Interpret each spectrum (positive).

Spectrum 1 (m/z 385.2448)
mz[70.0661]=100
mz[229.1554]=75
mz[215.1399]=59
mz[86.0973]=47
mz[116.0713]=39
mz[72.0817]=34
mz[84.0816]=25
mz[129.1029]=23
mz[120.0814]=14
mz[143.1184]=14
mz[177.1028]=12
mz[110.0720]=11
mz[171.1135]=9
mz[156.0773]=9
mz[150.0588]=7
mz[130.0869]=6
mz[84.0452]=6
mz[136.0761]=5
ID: Likely formula C18H32N4O5 ([M+H]+, ion C18H33N4O5+). Likely class: Polypeptides. RT 9.0 min.
Peak assignments: 70.0661 C4H8N+ | 72.0817 C4H10N+ | 84.0452 C4H6NO+ | 84.0816 C5H10N+ | 86.0973 C5H12N+ | 110.0720 C5H8N3+ | 116.0713 C5H10NO2+ | 120.0814 C8H10N+ | 129.1029 C6H13N2O+ | 130.0869 C6H12NO2+ | 136.0761 C8H10NO+ | 143.1184 C7H15N2O+ | 156.0773 C6H10N3O2+ | 171.1135 C8H15N2O2+ | 177.1028 C10H13N2O+ | 215.1399 C10H19N2O3+ (C8H14N2O2 lost) | 229.1554 C11H21N2O3+ (C7H12N2O2 lost)

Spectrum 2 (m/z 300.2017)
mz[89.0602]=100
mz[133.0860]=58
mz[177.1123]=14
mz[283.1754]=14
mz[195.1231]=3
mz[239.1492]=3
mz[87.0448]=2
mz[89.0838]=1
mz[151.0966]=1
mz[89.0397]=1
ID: [M+NH4]+ of C12H26O7: Hexaethylene glycol, OCCOCCOCCOCCOCCOCCO, or an isomer much like it. Likely class: Organooxygen compounds. RT 9.0 min.
Chance of each structure for C12H26O7 [M+NH4]+: Hexaethylene glycol, OCCOCCOCCOCCOCCOCCO (0.47) | other (0.53)
Peak assignments: 89.0602 C4H9O2+ | 133.0860 C6H13O3+ (C6H17NO4 lost) | 283.1754 C12H27O7+ (NH3 lost)

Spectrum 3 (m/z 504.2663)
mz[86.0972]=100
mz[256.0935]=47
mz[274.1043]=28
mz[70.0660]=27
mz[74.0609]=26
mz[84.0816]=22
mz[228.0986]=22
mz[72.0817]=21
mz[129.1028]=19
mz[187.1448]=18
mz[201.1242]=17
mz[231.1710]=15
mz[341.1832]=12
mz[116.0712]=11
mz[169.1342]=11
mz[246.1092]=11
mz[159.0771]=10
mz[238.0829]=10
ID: Likely formula C21H37N5O9 ([M+H]+, ion C21H38N5O9+). Likely class: Polypeptides. RT 9.1 min.
Peak assignments: 70.0660 C4H8N+ | 72.0817 C4H10N+ | 74.0609 C3H8NO+ | 84.0816 C5H10N+ | 86.0972 C5H12N+ | 116.0712 C5H10NO2+ | 129.1028 C6H13N2O+ | 159.0771 C6H11N2O3+ | 169.1342 C9H17N2O+ | 187.1448 C9H19N2O2+ | 201.1242 C9H17N2O3+ | 228.0986 C9H14N3O4+ | 231.1710 C11H23N2O3+ | 238.0829 C10H12N3O4+ | 246.1092 C9H16N3O5+ | 256.0935 C10H14N3O5+ | 274.1043 C10H16N3O6+

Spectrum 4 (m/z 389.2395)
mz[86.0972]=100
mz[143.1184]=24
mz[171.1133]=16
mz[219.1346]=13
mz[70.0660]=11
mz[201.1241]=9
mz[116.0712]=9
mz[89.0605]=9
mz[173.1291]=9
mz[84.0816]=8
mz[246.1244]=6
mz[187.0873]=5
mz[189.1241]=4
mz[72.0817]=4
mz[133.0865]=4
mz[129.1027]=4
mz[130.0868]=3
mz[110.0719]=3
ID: Likely formula C17H32N4O6 ([M+H]+, ion C17H33N4O6+). Likely class: Polypeptides. RT 9.1 min.
Peak assignments: 70.0660 C4H8N+ | 72.0817 C4H10N+ | 84.0816 C5H10N+ | 86.0972 C5H12N+ | 89.0605 C4H9O2+ | 116.0712 C5H10NO2+ | 133.0865 C6H13O3+ | 143.1184 C7H15N2O+ | 171.1133 C8H15N2O2+ | 173.1291 C8H17N2O2+ | 187.0873 C11H11N2O+ | 189.1241 C8H17N2O3+ | 201.1241 C9H17N2O3+ (C8H16N2O3 lost) | 219.1346 C9H19N2O4+ (C8H14N2O2 lost)

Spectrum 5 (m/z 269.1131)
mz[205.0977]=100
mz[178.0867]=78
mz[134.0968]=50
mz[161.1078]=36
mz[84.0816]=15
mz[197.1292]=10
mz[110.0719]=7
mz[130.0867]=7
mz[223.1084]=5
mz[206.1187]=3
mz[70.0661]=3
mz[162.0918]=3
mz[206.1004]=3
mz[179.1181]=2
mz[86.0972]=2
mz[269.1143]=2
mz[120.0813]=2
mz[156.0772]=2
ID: Likely formula C12H16N2O5 ([M+H]+, ion C12H17N2O5+). Likely class: Carboxylic acids and derivatives. RT 9.1 min.
Chance of each structure for C12H16N2O5 [M+H]+: NC(CCCCn1c(C=O)ccc1C(=O)O)C(=O)O (in silico) (0.18) | other (0.82)
Peak assignments: 84.0816 C5H10N+ (C7H7NO5 lost) | 130.0867 C6H12NO2+ (C6H5NO3 lost) | 134.0968 C9H12N+ (C3H5NO5 lost) | 161.1078 C10H13N2+ (C2H4O5 lost) | 178.0867 C10H12NO2+ (C2H5NO3 lost) | 197.1292 C10H17N2O2+ (C2O3 lost) | 205.0977 C11H13N2O2+ (CH2O2 + H2O lost) | 223.1084 C11H15N2O3+ (CH2O2 lost) | 269.1143 precursor

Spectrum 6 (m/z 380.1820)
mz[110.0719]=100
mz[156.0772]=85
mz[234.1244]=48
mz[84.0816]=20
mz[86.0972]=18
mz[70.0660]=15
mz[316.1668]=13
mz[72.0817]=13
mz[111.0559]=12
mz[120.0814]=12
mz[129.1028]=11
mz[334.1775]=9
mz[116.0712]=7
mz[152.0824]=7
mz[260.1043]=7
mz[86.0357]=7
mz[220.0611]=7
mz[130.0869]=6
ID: Likely formula C18H25N3O6 ([M+H]+, ion C18H26N3O6+). Likely class: Carboxylic acids and derivatives. RT 9.1 min.
Peak assignments: 70.0660 C4H8N+ | 72.0817 C4H10N+ | 84.0816 C5H10N+ | 86.0972 C5H12N+ | 110.0719 C5H8N3+ | 111.0559 C5H7N2O+ | 116.0712 C5H10NO2+ | 120.0814 C8H10N+ | 129.1028 C6H13N2O+ | 130.0869 C6H12NO2+ | 152.0824 C7H10N3O+ | 156.0772 C6H10N3O2+ | 220.0611 C11H10NO4+ (C7H16N2O2 lost) | 234.1244 C12H16N3O2+ (C6H10O4 lost) | 260.1043 C13H14N3O3+ (C5H12O3 lost) | 316.1668 C17H22N3O3+ (CH2O2 + H2O lost) | 334.1775 C17H24N3O4+ (CH2O2 lost)

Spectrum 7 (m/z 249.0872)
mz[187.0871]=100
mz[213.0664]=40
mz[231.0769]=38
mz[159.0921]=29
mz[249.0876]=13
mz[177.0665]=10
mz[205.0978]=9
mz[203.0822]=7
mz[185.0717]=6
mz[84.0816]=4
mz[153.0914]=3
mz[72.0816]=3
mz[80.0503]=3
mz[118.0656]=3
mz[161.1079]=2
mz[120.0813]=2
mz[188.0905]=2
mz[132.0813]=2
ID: Likely formula C12H12N2O4 ([M+H]+, ion C12H13N2O4+). RT 9.2 min.
Peak assignments: 159.0921 C10H11N2+ (C2H2O4 lost) | 177.0665 C9H9N2O2+ (C3H4O2 lost) | 185.0717 C11H9N2O+ (CH2O2 + H2O lost) | 187.0871 C11H11N2O+ (CH2O3 lost) | 203.0822 C11H11N2O2+ (CH2O2 lost) | 205.0978 C11H13N2O2+ (CO2 lost) | 213.0664 C12H9N2O2+ (2 H2O lost) | 231.0769 C12H11N2O3+ (H2O lost) | 249.0876 precursor

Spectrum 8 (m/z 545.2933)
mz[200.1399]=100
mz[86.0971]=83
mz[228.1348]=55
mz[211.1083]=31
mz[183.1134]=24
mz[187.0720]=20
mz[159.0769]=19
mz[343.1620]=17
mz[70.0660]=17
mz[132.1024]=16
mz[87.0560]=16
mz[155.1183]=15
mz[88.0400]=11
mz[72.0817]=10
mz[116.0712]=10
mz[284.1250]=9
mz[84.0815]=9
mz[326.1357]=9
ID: Likely formula C23H40N6O9 ([M+H]+, ion C23H41N6O9+). Likely class: Carboxylic acids and derivatives. RT 9.2 min.
Peak assignments: 70.0660 C4H8N+ | 72.0817 C4H10N+ | 84.0815 C5H10N+ | 86.0971 C5H12N+ | 87.0560 C3H7N2O+ | 88.0400 C3H6NO2+ | 116.0712 C5H10NO2+ | 132.1024 C6H14NO2+ | 155.1183 C8H15N2O+ | 159.0769 C6H11N2O3+ | 183.1134 C9H15N2O2+ | 187.0720 C7H11N2O4+ | 200.1399 C9H18N3O2+ | 211.1083 C10H15N2O3+ | 228.1348 C10H18N3O3+ | 284.1250 C12H18N3O5+ | 326.1357 C14H20N3O6+ | 343.1620 C14H23N4O6+

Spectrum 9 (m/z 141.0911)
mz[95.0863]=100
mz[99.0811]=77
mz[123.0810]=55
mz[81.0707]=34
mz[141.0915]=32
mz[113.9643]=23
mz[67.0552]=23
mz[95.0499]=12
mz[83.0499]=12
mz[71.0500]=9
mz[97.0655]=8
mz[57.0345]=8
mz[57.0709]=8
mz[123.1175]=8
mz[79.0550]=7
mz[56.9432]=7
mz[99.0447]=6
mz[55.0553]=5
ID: Likely formula C8H12O2 ([M+H]+, ion C8H13O2+). RT 9.2 min.
Peak assignments: 55.0553 C4H7+ (C4H6O2 lost) | 57.0345 C3H5O+ (C5H8O lost) | 57.0709 C4H9+ (C4H4O2 lost) | 67.0552 C5H7+ (C3H6O2 lost) | 71.0500 C4H7O+ (C4H6O lost) | 79.0550 C6H7+ (C2H6O2 lost) | 81.0707 C6H9+ (C2H4O2 lost) | 83.0499 C5H7O+ (C3H6O lost) | 95.0499 C6H7O+ (C2H6O lost) | 95.0863 C7H11+ (CH2O2 lost) | 97.0655 C6H9O+ (C2H4O lost) | 99.0447 C5H7O2+ (C3H6 lost) | 99.0811 C6H11O+ (C2H2O lost) | 123.0810 C8H11O+ (H2O lost) | 141.0915 precursor

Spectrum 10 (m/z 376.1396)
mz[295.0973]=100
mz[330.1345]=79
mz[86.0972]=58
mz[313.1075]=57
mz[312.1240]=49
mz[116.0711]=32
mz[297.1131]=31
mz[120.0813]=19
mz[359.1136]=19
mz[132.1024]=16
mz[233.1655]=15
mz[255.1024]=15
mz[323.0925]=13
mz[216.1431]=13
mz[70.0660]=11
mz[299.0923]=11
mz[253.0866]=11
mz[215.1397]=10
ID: Composition C19H22NO7+; not identified further. RT 9.2 min.
Peak assignments: 70.0660 C4H8N+ | 86.0972 C5H12N+ | 116.0711 C5H10NO2+ | 120.0813 C8H10N+ | 132.1024 C6H14NO2+ | 253.0866 C16H13O3+ (C3H9NO4 lost) | 255.1024 C16H15O3+ (C3H7NO4 lost) | 295.0973 C18H15O4+ (CH7NO3 lost) | 297.1131 C18H17O4+ (CH5NO3 lost) | 299.0923 C17H15O5+ (C2H7NO2 lost) | 312.1240 C18H18NO4+ (CH2O2 + H2O lost) | 313.1075 C18H17O5+ (CH5NO2 lost) | 323.0925 C19H15O5+ (2 H2O + NH3 lost) | 330.1345 C18H20NO5+ (CH2O2 lost) | 359.1136 C19H19O7+ (NH3 lost)

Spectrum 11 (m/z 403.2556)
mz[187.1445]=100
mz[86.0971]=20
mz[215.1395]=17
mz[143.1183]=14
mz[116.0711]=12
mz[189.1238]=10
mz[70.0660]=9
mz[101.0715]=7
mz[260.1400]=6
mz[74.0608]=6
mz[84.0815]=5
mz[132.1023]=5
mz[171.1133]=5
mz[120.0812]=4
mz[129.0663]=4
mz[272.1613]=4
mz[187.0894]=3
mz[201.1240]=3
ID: Likely formula C18H34N4O6 ([M+H]+, ion C18H35N4O6+). RT 9.2 min.
Peak assignments: 70.0660 C4H8N+ | 74.0608 C3H8NO+ | 84.0815 C5H10N+ | 86.0971 C5H12N+ | 101.0715 C4H9N2O+ | 116.0711 C5H10NO2+ | 120.0812 C8H10N+ | 132.1023 C6H14NO2+ | 143.1183 C7H15N2O+ | 171.1133 C8H15N2O2+ | 187.1445 C9H19N2O2+ | 189.1238 C8H17N2O3+ | 215.1395 C10H19N2O3+ (C8H16N2O3 lost)

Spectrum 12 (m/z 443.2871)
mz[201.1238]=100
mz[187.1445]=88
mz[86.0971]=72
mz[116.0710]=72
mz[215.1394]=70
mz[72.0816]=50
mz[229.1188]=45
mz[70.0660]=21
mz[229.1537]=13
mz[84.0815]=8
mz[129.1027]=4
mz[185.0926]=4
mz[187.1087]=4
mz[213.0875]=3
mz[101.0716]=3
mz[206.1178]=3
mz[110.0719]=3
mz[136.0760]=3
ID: Likely formula C21H38N4O6 ([M+H]+, ion C21H39N4O6+). RT 9.2 min.
Peak assignments: 70.0660 C4H8N+ | 72.0816 C4H10N+ | 84.0815 C5H10N+ | 86.0971 C5H12N+ | 116.0710 C5H10NO2+ | 129.1027 C6H13N2O+ | 187.1445 C9H19N2O2+ | 201.1238 C9H17N2O3+ | 215.1394 C10H19N2O3+ | 229.1188 C10H17N2O4+

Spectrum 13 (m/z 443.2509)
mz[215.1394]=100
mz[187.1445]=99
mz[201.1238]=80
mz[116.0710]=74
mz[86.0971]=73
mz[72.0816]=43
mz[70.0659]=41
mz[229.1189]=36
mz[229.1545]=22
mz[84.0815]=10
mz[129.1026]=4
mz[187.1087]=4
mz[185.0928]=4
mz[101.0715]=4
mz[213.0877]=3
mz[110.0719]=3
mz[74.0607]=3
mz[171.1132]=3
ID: Likely formula C20H34N4O7 ([M+H]+, ion C20H35N4O7+). RT 9.2 min.
Peak assignments: 70.0659 C4H8N+ | 72.0816 C4H10N+ | 84.0815 C5H10N+ | 86.0971 C5H12N+ | 116.0710 C5H10NO2+ | 129.1026 C6H13N2O+ | 185.0928 C8H13N2O3+ | 187.1087 C8H15N2O3+ | 187.1445 C9H19N2O2+ | 201.1238 C9H17N2O3+ | 215.1394 C10H19N2O3+ | 229.1189 C10H17N2O4+

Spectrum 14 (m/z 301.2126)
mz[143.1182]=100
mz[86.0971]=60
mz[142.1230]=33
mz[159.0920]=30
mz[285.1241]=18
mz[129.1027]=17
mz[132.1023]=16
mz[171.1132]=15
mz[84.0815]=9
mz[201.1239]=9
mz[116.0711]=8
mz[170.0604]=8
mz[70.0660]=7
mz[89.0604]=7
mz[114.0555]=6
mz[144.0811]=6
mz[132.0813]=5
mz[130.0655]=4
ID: Likely formula C15H28N2O4 ([M+H]+, ion C15H29N2O4+). Likely class: Carboxylic acids and derivatives. RT 9.3 min.
Peak assignments: 70.0660 C4H8N+ | 84.0815 C5H10N+ | 86.0971 C5H12N+ | 114.0555 C5H8NO2+ (C10H21NO2 lost) | 116.0711 C5H10NO2+ (C10H19NO2 lost) | 129.1027 C6H13N2O+ (C9H16O3 lost) | 130.0655 C9H8N+ (C6H21NO4 lost) | 132.0813 C9H10N+ (C6H19NO4 lost) | 132.1023 C6H14NO2+ (C9H15NO2 lost) | 142.1230 C8H16NO+ (C7H13NO3 lost) | 143.1182 C7H15N2O+ (C8H14O3 lost) | 144.0811 C10H10N+ (C5H19NO4 lost) | 159.0920 C10H11N2+ (C5H18O4 lost) | 171.1132 C8H15N2O2+ (C7H14O2 lost) | 201.1239 C9H17N2O3+ (C6H12O lost)

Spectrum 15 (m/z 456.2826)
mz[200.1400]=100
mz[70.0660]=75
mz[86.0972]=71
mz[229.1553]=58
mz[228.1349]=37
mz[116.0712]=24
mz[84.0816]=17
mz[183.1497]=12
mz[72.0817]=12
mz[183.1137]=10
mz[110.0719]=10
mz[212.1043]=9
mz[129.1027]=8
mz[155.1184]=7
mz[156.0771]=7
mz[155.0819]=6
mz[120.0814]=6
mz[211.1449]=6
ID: Likely formula C21H37N5O6 ([M+H]+, ion C21H38N5O6+). Likely class: Polypeptides. RT 9.3 min.
Peak assignments: 70.0660 C4H8N+ | 72.0817 C4H10N+ | 84.0816 C5H10N+ | 86.0972 C5H12N+ | 110.0719 C5H8N3+ | 116.0712 C5H10NO2+ | 120.0814 C8H10N+ | 129.1027 C6H13N2O+ | 155.0819 C7H11N2O2+ | 155.1184 C8H15N2O+ | 156.0771 C6H10N3O2+ | 183.1137 C9H15N2O2+ | 183.1497 C10H19N2O+ | 200.1400 C9H18N3O2+ | 211.1449 C11H19N2O2+ | 212.1043 C9H14N3O3+ | 228.1349 C10H18N3O3+ | 229.1553 C11H21N2O3+

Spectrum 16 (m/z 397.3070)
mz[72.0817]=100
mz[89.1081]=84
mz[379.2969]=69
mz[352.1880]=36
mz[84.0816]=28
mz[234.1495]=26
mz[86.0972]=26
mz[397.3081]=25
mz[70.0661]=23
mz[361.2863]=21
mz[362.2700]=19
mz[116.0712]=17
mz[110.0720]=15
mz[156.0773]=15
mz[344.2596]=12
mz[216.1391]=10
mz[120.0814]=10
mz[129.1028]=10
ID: Likely formula C22H40N2O4 ([M+H]+, ion C22H41N2O4+). RT 9.3 min.
Peak assignments: 70.0661 C4H8N+ | 72.0817 C4H10N+ | 84.0816 C5H10N+ | 86.0972 C5H12N+ | 89.1081 C4H13N2+ | 116.0712 C5H10NO2+ | 120.0814 C8H10N+ | 129.1028 C6H13N2O+ | 216.1391 C14H18NO+ (C8H23NO3 lost) | 344.2596 C22H34NO2+ (2 H2O + NH3 lost) | 361.2863 C22H37N2O2+ (2 H2O lost) | 362.2700 C22H36NO3+ (H2O + NH3 lost) | 379.2969 C22H39N2O3+ (H2O lost) | 397.3081 precursor

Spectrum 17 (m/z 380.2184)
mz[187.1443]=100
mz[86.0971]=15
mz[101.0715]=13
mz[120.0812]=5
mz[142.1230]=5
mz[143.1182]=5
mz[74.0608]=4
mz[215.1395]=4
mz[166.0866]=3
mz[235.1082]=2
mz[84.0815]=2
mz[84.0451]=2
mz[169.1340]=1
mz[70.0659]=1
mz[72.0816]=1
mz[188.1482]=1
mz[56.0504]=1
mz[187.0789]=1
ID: Likely formula C19H29N3O5 ([M+H]+, ion C19H30N3O5+). Likely class: Polypeptides. RT 9.3 min.
Chance of each structure for C19H29N3O5 [M+H]+: Thr-Ile-Phe, CCC(C)C(NC(=O)C(N)C(C)O)C(=O)NC(Cc1ccccc1)C(=O)O (0.44) | Thr-Leu-Phe, CC(C)CC(NC(=O)C(N)C(C)O)C(=O)NC(Cc1ccccc1)C(=O)O (0.07) | other (0.49)
Peak assignments: 74.0608 C3H8NO+ | 86.0971 C5H12N+ | 101.0715 C4H9N2O+ | 120.0812 C8H10N+ | 142.1230 C8H16NO+ | 143.1182 C7H15N2O+ | 187.1443 C9H19N2O2+ (C10H11NO3 lost)

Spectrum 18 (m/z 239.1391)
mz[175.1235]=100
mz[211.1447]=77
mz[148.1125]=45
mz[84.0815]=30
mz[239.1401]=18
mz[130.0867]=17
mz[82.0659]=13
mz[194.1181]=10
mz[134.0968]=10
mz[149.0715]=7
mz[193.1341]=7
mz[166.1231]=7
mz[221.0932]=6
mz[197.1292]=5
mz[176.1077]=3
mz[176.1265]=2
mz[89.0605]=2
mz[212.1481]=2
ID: Ion formula probably C12H19N2O3+. Likely class: Carboxylic acids and derivatives. RT 9.3 min.
Chance of each structure for C12H18N2O3 [M+H]+: 2-amino-6-(2-formyl-5-methylpyrrol-1-yl)hexanoic acid, Cc1ccc(C=O)n1CCCCC(N)C(=O)O (in silico) (0.19) | other (0.81)
Peak assignments: 82.0659 C5H8N+ (C7H11NO3 lost) | 84.0815 C5H10N+ (C7H9NO3 lost) | 130.0867 C6H12NO2+ (C6H7NO lost) | 134.0968 C9H12N+ (C3H7NO3 lost) | 148.1125 C10H14N+ (C2H5NO3 lost) | 149.0715 C8H9N2O+ (C4H10O2 lost) | 166.1231 C10H16NO+ (C2H3NO2 lost) | 175.1235 C11H15N2+ (CH2O2 + H2O lost) | 193.1341 C11H17N2O+ (CH2O2 lost) | 194.1181 C11H16NO2+ (CH3NO lost) | 197.1292 C10H17N2O2+ (C2H2O lost) | 211.1447 C11H19N2O2+ (CO lost) | 239.1401 precursor

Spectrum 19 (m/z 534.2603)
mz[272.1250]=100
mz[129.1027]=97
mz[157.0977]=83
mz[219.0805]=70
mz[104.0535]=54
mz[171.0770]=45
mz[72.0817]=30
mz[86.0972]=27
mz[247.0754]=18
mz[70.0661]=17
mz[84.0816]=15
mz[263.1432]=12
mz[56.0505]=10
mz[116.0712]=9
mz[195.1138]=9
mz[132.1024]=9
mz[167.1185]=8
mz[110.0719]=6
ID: Likely formula C22H39N5O8S ([M+H]+, ion C22H40N5O8S+). Likely class: Carboxylic acids and derivatives. RT 9.4 min.
Peak assignments: 56.0505 C3H6N+ | 70.0661 C4H8N+ | 72.0817 C4H10N+ | 84.0816 C5H10N+ | 86.0972 C5H12N+ | 104.0535 C4H10NS+ | 110.0719 C5H8N3+ | 116.0712 C5H10NO2+ | 129.1027 C6H13N2O+ | 132.1024 C6H14NO2+ | 157.0977 C7H13N2O2+ | 167.1185 C9H15N2O+ | 171.0770 C7H11N2O3+ | 195.1138 C10H15N2O2+ | 272.1250 C11H18N3O5+

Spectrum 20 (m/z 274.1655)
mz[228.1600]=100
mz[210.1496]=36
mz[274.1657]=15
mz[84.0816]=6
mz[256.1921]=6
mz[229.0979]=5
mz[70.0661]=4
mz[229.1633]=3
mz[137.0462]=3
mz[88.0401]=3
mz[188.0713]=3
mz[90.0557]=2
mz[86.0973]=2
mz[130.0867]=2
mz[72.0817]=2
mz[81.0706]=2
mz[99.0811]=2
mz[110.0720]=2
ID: Likely formula C13H23NO5 ([M+H]+, ion C13H24NO5+). Likely class: Carboxylic acids and derivatives. RT 9.4 min.
Peak assignments: 70.0661 C4H8N+ | 84.0816 C5H10N+ (C8H14O5 lost) | 210.1496 C12H20NO2+ (CH2O2 + H2O lost) | 228.1600 C12H22NO3+ (CH2O2 lost) | 274.1657 precursor

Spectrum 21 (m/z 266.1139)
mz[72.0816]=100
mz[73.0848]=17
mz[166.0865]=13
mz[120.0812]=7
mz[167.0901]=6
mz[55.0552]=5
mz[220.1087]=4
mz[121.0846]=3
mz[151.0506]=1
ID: Composition C12H16N3O4+; not identified further. Likely class: Carboxylic acids and derivatives. RT 9.4 min.
Peak assignments: 55.0552 C4H7+ | 72.0816 C4H10N+ (C8H6N2O4 lost) | 120.0812 C8H10N+ (C4H6N2O4 lost) | 166.0865 C9H12NO2+ (C3H4N2O2 lost) | 220.1087 C11H14N3O2+ (CH2O2 lost)

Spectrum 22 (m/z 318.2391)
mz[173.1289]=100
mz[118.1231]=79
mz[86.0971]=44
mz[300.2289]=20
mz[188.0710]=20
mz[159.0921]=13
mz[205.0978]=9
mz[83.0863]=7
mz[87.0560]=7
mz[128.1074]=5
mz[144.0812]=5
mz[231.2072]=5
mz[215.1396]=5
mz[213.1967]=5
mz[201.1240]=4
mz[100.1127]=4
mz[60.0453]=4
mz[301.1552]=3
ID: Likely formula C15H31N3O4 ([M+H]+, ion C15H32N3O4+). RT 9.4 min.
Peak assignments: 60.0453 C2H6NO+ | 83.0863 C6H11+ | 86.0971 C5H12N+ | 87.0560 C3H7N2O+ | 100.1127 C6H14N+ | 118.1231 C6H16NO+ | 128.1074 C7H14NO+ (C8H18N2O3 lost) | 144.0812 C10H10N+ (C5H22N2O4 lost) | 159.0921 C10H11N2+ (C5H21NO4 lost) | 173.1289 C8H17N2O2+ (C7H15NO2 lost) | 201.1240 C9H17N2O3+ (C6H15NO lost) | 213.1967 C12H25N2O+ (C3H7NO3 lost) | 215.1396 C10H19N2O3+ (C5H13NO lost) | 231.2072 C12H27N2O2+ (C3H5NO2 lost) | 300.2289 C15H30N3O3+ (H2O lost)

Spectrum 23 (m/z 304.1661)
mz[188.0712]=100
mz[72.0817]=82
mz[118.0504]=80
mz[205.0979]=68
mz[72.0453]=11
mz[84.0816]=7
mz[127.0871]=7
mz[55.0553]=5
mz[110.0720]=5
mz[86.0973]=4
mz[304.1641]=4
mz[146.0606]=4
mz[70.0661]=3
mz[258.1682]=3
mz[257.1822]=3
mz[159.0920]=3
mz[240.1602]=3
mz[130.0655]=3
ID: C16H21N3O3, [M+H]+: Val-trp or an isomer (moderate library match). CC(C)C(N)C(=O)NC(Cc1c[nH]c2ccccc12)C(=O)O. (Organic acids and derivatives > Carboxylic acids and derivatives). RT 9.4 min.
Peak assignments: 55.0553 C4H7+ | 70.0661 C4H8N+ | 72.0817 C4H10N+ | 84.0816 C5H10N+ | 86.0973 C5H12N+ | 110.0720 C5H8N3+ (C11H14O3 lost) | 127.0871 C6H11N2O+ (C10H11NO2 lost) | 130.0655 C9H8N+ (C7H14N2O3 lost) | 146.0606 C9H8NO+ (C7H14N2O2 lost) | 159.0920 C10H11N2+ (C6H11NO3 lost) | 188.0712 C11H10NO2+ (C5H12N2O lost) | 205.0979 C11H13N2O2+ (C5H9NO lost) | 304.1641 precursor

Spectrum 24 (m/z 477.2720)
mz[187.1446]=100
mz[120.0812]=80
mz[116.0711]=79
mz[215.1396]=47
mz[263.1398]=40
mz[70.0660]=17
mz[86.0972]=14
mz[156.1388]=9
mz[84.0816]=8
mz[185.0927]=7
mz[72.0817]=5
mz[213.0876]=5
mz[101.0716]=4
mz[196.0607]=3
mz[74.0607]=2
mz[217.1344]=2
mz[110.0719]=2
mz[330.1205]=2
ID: Likely formula C24H36N4O6 ([M+H]+, ion C24H37N4O6+). Likely class: Polypeptides. RT 9.4 min.
Chance of each structure for C24H36N4O6 [M+H]+: CCC(C)C(NC(=O)C(N)C(C)O)C(=O)NC(Cc1ccccc1)C(=O)N1CCCC1C(=O)O (in silico) (0.19) | CC(C)CC(NC(=O)C(N)C(C)O)C(=O)NC(Cc1ccccc1)C(=O)N1CCCC1C(=O)O (in silico) (0.03) | other (0.78)
Peak assignments: 70.0660 C4H8N+ | 72.0817 C4H10N+ | 84.0816 C5H10N+ | 86.0972 C5H12N+ | 101.0716 C4H9N2O+ | 116.0711 C5H10NO2+ | 120.0812 C8H10N+ | 156.1388 C9H18NO+ | 185.0927 C8H13N2O3+ | 187.1446 C9H19N2O2+ | 213.0876 C9H13N2O4+ | 215.1396 C10H19N2O3+ | 263.1398 C14H19N2O3+

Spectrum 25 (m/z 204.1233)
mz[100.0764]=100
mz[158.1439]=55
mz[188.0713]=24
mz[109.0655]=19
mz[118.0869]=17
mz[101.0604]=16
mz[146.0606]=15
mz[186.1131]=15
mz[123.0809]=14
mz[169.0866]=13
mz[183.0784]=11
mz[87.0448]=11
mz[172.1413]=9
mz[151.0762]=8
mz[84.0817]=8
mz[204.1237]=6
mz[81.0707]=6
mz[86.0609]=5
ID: Composition C9H18NO4+; not identified further. RT 9.5 min.
Peak assignments: 81.0707 C6H9+ (C3H9NO4 lost) | 84.0817 C5H10N+ (C4H8O4 lost) | 86.0609 C4H8NO+ (C5H10O3 lost) | 87.0448 C4H7O2+ (C5H11NO2 lost) | 100.0764 C5H10NO+ (C4H8O3 lost) | 101.0604 C5H9O2+ (C4H9NO2 lost) | 109.0655 C7H9O+ (C2H9NO3 lost) | 118.0869 C5H12NO2+ (C4H6O2 lost) | 123.0809 C8H11O+ (CH7NO3 lost) | 151.0762 C9H11O2+ (2 H2O + NH3 lost) | 169.0866 C9H13O3+ (H2O + NH3 lost) | 186.1131 C9H16NO3+ (H2O lost) | 204.1237 precursor

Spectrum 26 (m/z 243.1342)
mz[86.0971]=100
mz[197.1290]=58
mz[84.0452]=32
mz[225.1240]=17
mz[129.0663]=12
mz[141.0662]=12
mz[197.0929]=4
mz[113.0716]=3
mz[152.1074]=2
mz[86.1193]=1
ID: Likely formula C11H18N2O4 ([M+H]+, ion C11H19N2O4+). Likely class: Carboxylic acids and derivatives. RT 9.5 min.
Chance of each structure for C11H18N2O4 [M+H]+: 3-(5-butan-2-yl-3,6-dioxopiperazin-2-yl)propanoic acid, CCC(C)C1NC(=O)C(CCC(=O)O)NC1=O (0.07) | PyroglutamylIsoleucine, CCC(C)C(NC(=O)C1CCC(=O)N1)C(=O)O (0.06) | Pyroglutamylleucine, CC(C)CC(NC(=O)C1CCC(=O)N1)C(=O)O (0.05) | other (0.82)
Peak assignments: 84.0452 C4H6NO+ (C7H13NO3 lost) | 86.0971 C5H12N+ (C6H7NO4 lost) | 129.0663 C5H9N2O2+ (C6H10O2 lost) | 141.0662 C6H9N2O2+ (C5H10O2 lost) | 197.1290 C10H17N2O2+ (CH2O2 lost) | 225.1240 C11H17N2O3+ (H2O lost)

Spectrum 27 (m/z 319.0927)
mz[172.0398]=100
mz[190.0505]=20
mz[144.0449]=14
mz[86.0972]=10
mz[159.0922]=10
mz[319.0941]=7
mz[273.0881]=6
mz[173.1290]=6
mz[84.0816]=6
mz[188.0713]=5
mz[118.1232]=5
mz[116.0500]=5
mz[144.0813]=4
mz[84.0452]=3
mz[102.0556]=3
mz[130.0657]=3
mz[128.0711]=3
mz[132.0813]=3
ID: Likely formula C15H14N2O6 ([M+H]+, ion C15H15N2O6+). Likely class: Carboxylic acids and derivatives. RT 9.5 min.
Chance of each structure for C15H14N2O6 [M+H]+: N#CC(=Cc1ccc(O)cc1)C(=O)NC(CCC(=O)O)C(=O)O (in silico) (0.12) | O=C(O)CCC(NC(=O)c1cc(=O)[nH]c2ccccc12)C(=O)O (in silico) (0.07) | other (0.81)
Peak assignments: 84.0816 C5H10N+ | 116.0500 C8H6N+ | 144.0449 C9H6NO+ (C6H9NO5 lost) | 144.0813 C10H10N+ (C5H5NO6 lost) | 159.0922 C10H11N2+ (C5H4O6 lost) | 172.0398 C10H6NO2+ (C5H9NO4 lost) | 188.0713 C11H10NO2+ (C4H5NO4 lost) | 190.0505 C10H8NO3+ (C5H7NO3 lost) | 273.0881 C14H13N2O4+ (CH2O2 lost) | 319.0941 precursor

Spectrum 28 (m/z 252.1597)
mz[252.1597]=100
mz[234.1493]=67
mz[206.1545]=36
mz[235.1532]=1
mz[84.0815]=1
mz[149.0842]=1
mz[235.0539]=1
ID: Composition C14H22NO3+; not identified further. RT 9.5 min.
Peak assignments: 206.1545 C13H20NO+ (CH2O2 lost) | 234.1493 C14H20NO2+ (H2O lost) | 252.1597 precursor

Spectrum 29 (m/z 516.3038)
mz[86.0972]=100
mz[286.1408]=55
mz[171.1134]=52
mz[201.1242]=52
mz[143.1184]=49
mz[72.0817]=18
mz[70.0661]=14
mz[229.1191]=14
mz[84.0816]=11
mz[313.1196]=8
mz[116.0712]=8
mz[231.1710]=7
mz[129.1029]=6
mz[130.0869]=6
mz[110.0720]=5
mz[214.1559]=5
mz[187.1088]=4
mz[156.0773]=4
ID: Likely formula C23H41N5O8 ([M+H]+, ion C23H42N5O8+). RT 9.5 min.
Peak assignments: 70.0661 C4H8N+ | 72.0817 C4H10N+ | 84.0816 C5H10N+ | 86.0972 C5H12N+ | 110.0720 C5H8N3+ | 116.0712 C5H10NO2+ | 129.1029 C6H13N2O+ | 130.0869 C6H12NO2+ | 143.1184 C7H15N2O+ | 156.0773 C6H10N3O2+ | 171.1134 C8H15N2O2+ | 187.1088 C8H15N2O3+ | 201.1242 C9H17N2O3+ | 214.1559 C10H20N3O2+ | 229.1191 C10H17N2O4+ | 231.1710 C11H23N2O3+ | 286.1408 C12H20N3O5+

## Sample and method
Source: Mus musculus
Acquired on: Q-Exactive
Study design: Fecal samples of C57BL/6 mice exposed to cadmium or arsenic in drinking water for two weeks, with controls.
Run details: medium: drinking water; time: 2 weeks exposure; material: feces; method: nanoLC Q-Exactive positive DDA; strain: C57BL/6
Dataset: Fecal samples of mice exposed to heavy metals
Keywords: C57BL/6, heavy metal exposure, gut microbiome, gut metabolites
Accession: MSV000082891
